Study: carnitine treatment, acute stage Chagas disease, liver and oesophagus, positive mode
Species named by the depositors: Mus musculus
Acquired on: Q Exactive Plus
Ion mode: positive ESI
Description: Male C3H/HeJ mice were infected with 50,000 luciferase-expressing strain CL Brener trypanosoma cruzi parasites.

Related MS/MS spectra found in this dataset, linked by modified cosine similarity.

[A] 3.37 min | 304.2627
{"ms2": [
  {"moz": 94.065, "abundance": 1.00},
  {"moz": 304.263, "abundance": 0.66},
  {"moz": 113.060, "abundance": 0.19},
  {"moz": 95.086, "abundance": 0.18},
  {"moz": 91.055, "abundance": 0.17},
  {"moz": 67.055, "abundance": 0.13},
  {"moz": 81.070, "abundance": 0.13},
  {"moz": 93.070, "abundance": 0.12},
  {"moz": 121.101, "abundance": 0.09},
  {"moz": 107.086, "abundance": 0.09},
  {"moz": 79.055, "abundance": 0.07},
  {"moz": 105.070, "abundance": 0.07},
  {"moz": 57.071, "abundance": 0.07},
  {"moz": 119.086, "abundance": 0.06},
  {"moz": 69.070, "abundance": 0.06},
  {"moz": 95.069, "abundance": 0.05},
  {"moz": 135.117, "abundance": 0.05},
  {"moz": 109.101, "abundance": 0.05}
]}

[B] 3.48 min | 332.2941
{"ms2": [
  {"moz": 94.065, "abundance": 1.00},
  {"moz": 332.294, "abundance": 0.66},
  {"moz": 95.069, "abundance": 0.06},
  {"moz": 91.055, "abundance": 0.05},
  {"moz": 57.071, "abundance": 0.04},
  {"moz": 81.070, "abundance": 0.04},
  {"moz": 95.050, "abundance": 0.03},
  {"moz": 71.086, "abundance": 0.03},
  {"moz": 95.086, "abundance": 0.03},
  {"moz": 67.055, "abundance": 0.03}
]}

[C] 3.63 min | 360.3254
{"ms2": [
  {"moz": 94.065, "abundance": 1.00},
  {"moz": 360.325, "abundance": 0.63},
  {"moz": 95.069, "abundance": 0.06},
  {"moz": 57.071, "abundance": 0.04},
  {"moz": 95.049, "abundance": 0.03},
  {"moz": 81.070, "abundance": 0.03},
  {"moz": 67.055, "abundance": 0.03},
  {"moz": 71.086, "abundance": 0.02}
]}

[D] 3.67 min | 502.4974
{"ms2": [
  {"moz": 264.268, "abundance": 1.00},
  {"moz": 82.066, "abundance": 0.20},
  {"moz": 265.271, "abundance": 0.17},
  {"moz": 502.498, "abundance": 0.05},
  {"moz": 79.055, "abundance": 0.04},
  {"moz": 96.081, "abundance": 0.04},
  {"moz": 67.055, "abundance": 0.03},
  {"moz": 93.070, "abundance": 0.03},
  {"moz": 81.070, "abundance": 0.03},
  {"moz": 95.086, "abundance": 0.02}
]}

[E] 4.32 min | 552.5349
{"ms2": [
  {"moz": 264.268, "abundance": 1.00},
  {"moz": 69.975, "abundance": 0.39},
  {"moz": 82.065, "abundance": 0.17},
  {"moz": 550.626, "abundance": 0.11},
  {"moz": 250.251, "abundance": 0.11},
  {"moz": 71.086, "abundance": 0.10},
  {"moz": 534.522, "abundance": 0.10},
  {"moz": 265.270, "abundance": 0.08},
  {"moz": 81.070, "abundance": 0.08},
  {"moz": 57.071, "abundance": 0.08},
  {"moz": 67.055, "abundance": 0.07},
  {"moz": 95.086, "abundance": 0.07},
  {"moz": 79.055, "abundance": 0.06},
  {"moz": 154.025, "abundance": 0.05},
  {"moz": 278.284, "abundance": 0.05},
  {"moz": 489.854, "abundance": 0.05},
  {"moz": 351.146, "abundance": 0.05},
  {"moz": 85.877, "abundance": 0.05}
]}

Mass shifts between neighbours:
D - B: 170.203 (+C12H26)
E - D: 50.037 (+CH6O2)
C - B: 28.031 (+C2H4)
B - A: 28.031 (+C2H4)

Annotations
D: [M+H-2H2O]+ of Cer 34:1;O2, C34H67NO3.
B: C22H38NO+; most likely C22H37NO as [M+H]+. No structure assigned. Class: Benzene and substituted derivatives.
E: Fragment formulas: 264.268 C18H34N+, 82.065 C5H8N+, 71.086 C5H11+. C35H70NO3+; most likely C35H69NO3 as [M+H]+. No structure assigned. Class: Sphingolipids.
C: C24H42NO+; most likely C24H41NO as [M+H]+. No structure assigned.
A: C20H34NO+; most likely C20H33NO as [M+H]+. No structure assigned.
